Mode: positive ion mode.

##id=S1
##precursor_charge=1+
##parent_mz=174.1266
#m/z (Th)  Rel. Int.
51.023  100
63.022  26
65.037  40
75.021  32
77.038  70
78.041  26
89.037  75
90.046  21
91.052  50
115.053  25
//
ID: Ion formula C12H16N+; adduct and structure open. Confidence 1.00. Retention time: 2.4 min.
Peak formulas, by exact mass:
51.023 C4H3+
63.022 C5H3+
65.037 C5H5+
77.038 C6H5+ (C6H11N lost)
89.037 C7H5+ (C5H11N lost)
115.053 C9H7+ (C3H9N lost)

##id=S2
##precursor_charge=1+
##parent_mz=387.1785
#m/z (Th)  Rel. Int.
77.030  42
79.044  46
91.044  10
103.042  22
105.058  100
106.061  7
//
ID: Unassigned. Retention time: 1.9 min.

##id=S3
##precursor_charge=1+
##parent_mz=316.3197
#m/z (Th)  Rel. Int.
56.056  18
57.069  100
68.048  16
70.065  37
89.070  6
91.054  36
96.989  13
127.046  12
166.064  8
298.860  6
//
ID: Ion formula C19H42NO2+; adduct and structure open. Confidence 0.99. Retention time: 2.2 min.
Peak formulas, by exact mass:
57.069 C4H9+

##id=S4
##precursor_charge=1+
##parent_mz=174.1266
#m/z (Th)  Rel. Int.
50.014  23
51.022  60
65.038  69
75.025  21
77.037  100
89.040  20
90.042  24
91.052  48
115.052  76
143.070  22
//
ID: Ion formula C12H16N+; adduct and structure open. Confidence 1.00. Retention time: 2.4 min.
Peak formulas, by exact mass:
51.022 C4H3+
65.038 C5H5+
77.037 C6H5+ (C6H11N lost)
89.040 C7H5+ (C5H11N lost)
91.052 C7H7+ (C5H9N lost)

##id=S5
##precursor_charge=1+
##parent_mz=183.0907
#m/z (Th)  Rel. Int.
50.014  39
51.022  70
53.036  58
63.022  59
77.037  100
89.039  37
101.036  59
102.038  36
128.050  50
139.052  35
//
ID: Ion C12H11N2+, likely [M+H]+ of C12H10N2; structure open. Confidence 0.96. Retention time: 1.7 min.
Candidates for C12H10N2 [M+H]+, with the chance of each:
5,10-dihydrophenazine, c1ccc2c(c1)Nc1ccccc1N2: 0.07
9H-carbazol-3-amine, Nc1ccc2[nH]c3ccccc3c2c1: 0.05
not listed: 0.88
Peak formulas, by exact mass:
51.022 C4H3+
63.022 C5H3+
77.037 C6H5+
89.039 C7H5+ (C5H6N2 lost)
128.050 C9H6N+ (C3H5N lost)

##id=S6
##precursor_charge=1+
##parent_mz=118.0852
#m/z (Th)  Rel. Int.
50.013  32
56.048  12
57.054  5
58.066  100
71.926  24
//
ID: Ion formula C5H12NO2+; adduct and structure open. Confidence 0.98. Retention time: 1.2 min.
Peak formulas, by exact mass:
56.048 C3H6N+ (C2H6O2 lost)
58.066 C3H8N+ (C2H4O2 lost)

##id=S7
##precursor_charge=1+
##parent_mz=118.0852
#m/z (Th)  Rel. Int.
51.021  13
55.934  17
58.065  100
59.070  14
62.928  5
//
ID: Ion formula C5H12NO2+; adduct and structure open. Confidence 0.96. Retention time: 0.7 min.
Peak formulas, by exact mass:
51.021 C4H3+ (CH9NO2 lost)
58.065 C3H8N+ (C2H4O2 lost)

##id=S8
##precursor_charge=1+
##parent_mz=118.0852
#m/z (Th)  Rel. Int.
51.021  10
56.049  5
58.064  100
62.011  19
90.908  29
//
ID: Ion formula C5H12NO2+; adduct and structure open. Confidence 0.97. Retention time: 0.5 min.
Peak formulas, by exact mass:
56.049 C3H6N+ (C2H6O2 lost)
58.064 C3H8N+ (C2H4O2 lost)

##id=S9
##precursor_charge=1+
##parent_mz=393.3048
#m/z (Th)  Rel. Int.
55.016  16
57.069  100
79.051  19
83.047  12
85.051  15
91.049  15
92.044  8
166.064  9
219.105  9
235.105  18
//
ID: Ion formula C21H42N2NaO3+; adduct and structure open. This ion alone may not settle the call. Confidence 0.93. Retention time: 2.3 min.
Peak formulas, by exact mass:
55.016 CH4NaO+
57.069 C4H9+
91.049 C2H7N2O2+

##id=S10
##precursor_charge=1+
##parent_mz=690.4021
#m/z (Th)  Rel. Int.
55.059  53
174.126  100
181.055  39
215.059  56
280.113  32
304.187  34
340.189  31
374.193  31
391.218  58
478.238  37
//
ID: No confident match or formula. Retention time: 2.3 min.

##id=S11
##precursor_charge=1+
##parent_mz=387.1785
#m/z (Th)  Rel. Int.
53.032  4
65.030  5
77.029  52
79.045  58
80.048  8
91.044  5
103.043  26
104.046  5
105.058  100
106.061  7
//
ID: No confident match or formula. Retention time: 1.9 min.

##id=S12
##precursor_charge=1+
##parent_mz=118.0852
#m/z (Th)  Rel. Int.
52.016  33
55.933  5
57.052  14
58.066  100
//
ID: Ion formula C5H12NO2+; adduct and structure open. Confidence 0.98. Retention time: 0.5 min.
Peak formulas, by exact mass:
58.066 C3H8N+ (C2H4O2 lost)

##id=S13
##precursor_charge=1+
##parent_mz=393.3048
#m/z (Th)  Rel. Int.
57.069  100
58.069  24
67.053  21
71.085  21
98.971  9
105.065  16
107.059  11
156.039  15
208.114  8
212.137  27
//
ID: Ion formula C21H42N2NaO3+; adduct and structure open. This ion alone may not settle the call. Confidence 0.92. Retention time: 2.2 min.
Peak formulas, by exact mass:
57.069 C4H9+
71.085 C5H11+
105.065 C3H9N2O2+

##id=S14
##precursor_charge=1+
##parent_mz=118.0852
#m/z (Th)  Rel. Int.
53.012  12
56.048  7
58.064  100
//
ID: Ion formula C5H12NO2+; adduct and structure open. Confidence 0.99. Retention time: 0.2 min.
Peak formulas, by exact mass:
56.048 C3H6N+ (C2H6O2 lost)
58.064 C3H8N+ (C2H4O2 lost)

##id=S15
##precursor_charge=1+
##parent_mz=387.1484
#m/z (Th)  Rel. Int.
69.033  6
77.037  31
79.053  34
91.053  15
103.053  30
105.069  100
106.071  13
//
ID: Not annotated. Retention time: 1.9 min.

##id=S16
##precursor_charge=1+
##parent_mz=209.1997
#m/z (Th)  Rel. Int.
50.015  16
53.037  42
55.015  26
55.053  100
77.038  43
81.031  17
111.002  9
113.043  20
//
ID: Ion formula C13H25N2+; adduct and structure open. Confidence 0.98. Retention time: 1.5 min.
Candidates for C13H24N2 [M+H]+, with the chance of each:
N,N'-dicyclohexylmethanimidamide, C(=NC1CCCCC1)NC1CCCCC1: 0.13
not listed: 0.87
Peak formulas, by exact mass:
53.037 C4H5+
55.053 C4H7+
77.038 C6H5+

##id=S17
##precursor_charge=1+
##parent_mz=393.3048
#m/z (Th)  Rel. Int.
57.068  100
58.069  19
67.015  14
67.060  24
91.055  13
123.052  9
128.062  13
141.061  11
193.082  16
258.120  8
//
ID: Ion formula C21H42N2NaO3+; adduct and structure open. This ion alone may not settle the call. Confidence 0.92. Retention time: 2.3 min.
Peak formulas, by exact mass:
57.068 C4H9+
67.015 C2H4NaO+
91.055 C7H7+
123.052 C4H8N2NaO+
141.061 C4H10N2NaO2+
193.082 C9H14NaO3+

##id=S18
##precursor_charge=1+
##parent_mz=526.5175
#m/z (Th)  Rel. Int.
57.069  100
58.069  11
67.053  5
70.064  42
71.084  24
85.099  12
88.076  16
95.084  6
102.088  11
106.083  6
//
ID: Ion formula C33H68NO3+; adduct and structure open. Confidence 0.96. Retention time: 2.6 min.
Peak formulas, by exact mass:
57.069 C4H9+
67.053 C5H7+
71.084 C5H11+
95.084 C7H11+

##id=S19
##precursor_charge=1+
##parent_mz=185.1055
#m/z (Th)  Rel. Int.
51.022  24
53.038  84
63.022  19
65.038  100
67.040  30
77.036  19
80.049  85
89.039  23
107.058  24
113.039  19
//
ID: Ion C12H13N2+, likely [M+H]+ of C12H12N2; structure open. Confidence 0.97. Retention time: 1.8 min.
Candidates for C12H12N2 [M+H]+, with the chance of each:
N-Phenyl-1,4-benzenediamine, Nc1ccc(Nc2ccccc2)cc1: 0.13
2-N-phenylbenzene-1,2-diamine, Nc1ccccc1Nc1ccccc1: 0.07
not listed: 0.80
Peak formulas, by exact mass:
51.022 C4H3+
53.038 C4H5+
63.022 C5H3+
65.038 C5H5+
80.049 C5H6N+
89.039 C7H5+ (C5H8N2 lost)
113.039 C9H5+ (C3H8N2 lost)

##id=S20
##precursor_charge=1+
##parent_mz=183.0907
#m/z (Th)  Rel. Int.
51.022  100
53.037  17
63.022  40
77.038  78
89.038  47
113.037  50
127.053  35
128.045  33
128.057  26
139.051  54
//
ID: Ion C12H11N2+, likely [M+H]+ of C12H10N2; structure open. Confidence 0.96. Retention time: 1.7 min.
Candidates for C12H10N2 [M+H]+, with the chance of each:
5,10-dihydrophenazine, c1ccc2c(c1)Nc1ccccc1N2: 0.07
9H-carbazol-3-amine, Nc1ccc2[nH]c3ccccc3c2c1: 0.05
not listed: 0.88
Peak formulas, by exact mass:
51.022 C4H3+
53.037 C4H5+
63.022 C5H3+
77.038 C6H5+
89.038 C7H5+ (C5H6N2 lost)
113.037 C9H5+ (C3H6N2 lost)
127.053 C10H7+ (C2H4N2 lost)

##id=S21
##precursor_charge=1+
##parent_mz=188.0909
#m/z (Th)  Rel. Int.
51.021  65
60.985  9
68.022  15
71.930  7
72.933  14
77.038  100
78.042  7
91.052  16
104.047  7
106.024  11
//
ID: No annotation. Retention time: 0.9 min.

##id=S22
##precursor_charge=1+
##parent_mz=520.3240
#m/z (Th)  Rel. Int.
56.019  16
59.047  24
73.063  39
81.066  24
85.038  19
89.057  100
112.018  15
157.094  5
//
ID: No confident match or formula. Retention time: 1.1 min.

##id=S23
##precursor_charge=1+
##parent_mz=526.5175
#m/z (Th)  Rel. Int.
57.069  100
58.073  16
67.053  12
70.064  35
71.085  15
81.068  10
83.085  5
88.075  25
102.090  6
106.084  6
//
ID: Ion formula C33H68NO3+; adduct and structure open. Confidence 0.96. Retention time: 2.5 min.
Peak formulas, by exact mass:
57.069 C4H9+
67.053 C5H7+
71.085 C5H11+
81.068 C6H9+
83.085 C6H11+

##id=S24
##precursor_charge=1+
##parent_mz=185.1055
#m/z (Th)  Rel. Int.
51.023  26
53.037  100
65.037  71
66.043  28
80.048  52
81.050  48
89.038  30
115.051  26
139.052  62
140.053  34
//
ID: Ion C12H13N2+, likely [M+H]+ of C12H12N2; structure open. Confidence 0.98. Retention time: 1.8 min.
Peak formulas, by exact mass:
51.023 C4H3+
53.037 C4H5+
65.037 C5H5+
80.048 C5H6N+
89.038 C7H5+ (C5H8N2 lost)

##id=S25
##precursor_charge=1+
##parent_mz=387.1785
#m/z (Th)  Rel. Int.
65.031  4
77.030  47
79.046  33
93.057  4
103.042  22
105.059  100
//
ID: No confident match or formula. Retention time: 2.0 min.

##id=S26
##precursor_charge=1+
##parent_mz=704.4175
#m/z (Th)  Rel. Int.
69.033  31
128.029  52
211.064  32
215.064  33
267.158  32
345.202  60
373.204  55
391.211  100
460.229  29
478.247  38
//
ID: No annotation. Retention time: 2.4 min.

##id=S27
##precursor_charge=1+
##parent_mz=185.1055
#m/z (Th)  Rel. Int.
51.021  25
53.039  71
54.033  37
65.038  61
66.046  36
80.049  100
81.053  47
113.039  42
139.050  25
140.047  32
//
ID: Ion C12H13N2+, likely [M+H]+ of C12H12N2; structure open. Confidence 0.96. Retention time: 1.8 min.
Peak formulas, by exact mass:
53.039 C4H5+
54.033 C3H4N+
65.038 C5H5+
80.049 C5H6N+
113.039 C9H5+ (C3H8N2 lost)
140.047 C10H6N+ (C2H7N lost)

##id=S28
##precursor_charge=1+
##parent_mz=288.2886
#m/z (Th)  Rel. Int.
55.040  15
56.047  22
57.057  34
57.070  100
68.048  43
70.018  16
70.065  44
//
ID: Ion formula C17H38NO2+; adduct and structure open. Confidence 0.94. Retention time: 2.0 min.
Peak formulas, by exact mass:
57.070 C4H9+
68.048 C4H6N+
70.065 C4H8N+

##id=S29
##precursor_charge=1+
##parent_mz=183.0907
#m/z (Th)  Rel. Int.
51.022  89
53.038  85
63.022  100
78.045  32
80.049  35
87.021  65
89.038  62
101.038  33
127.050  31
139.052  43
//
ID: Ion C12H11N2+, likely [M+H]+ of C12H10N2; structure open. Confidence 0.94. Retention time: 1.7 min.
Candidates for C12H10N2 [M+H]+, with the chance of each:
5,10-dihydrophenazine, c1ccc2c(c1)Nc1ccccc1N2: 0.21
9H-carbazol-3-amine, Nc1ccc2[nH]c3ccccc3c2c1: 0.07
not listed: 0.72
Peak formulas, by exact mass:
51.022 C4H3+
53.038 C4H5+
63.022 C5H3+
80.049 C5H6N+
89.038 C7H5+ (C5H6N2 lost)
101.038 C8H5+ (C4H6N2 lost)

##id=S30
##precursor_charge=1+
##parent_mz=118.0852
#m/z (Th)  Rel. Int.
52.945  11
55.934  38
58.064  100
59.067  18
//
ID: Ion formula C5H12NO2+; adduct and structure open. Confidence 0.93. Retention time: 0.1 min.
Peak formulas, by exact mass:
58.064 C3H8N+ (C2H4O2 lost)

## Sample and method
Organism: Antarctic bacteria
Mass spectrometer: Agilent QTOF
Study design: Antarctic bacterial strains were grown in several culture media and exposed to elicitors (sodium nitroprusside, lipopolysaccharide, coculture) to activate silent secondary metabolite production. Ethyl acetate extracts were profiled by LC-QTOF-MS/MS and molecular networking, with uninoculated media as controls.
Treatment: lipopolysaccharide (LPS)
Medium: ES
Project: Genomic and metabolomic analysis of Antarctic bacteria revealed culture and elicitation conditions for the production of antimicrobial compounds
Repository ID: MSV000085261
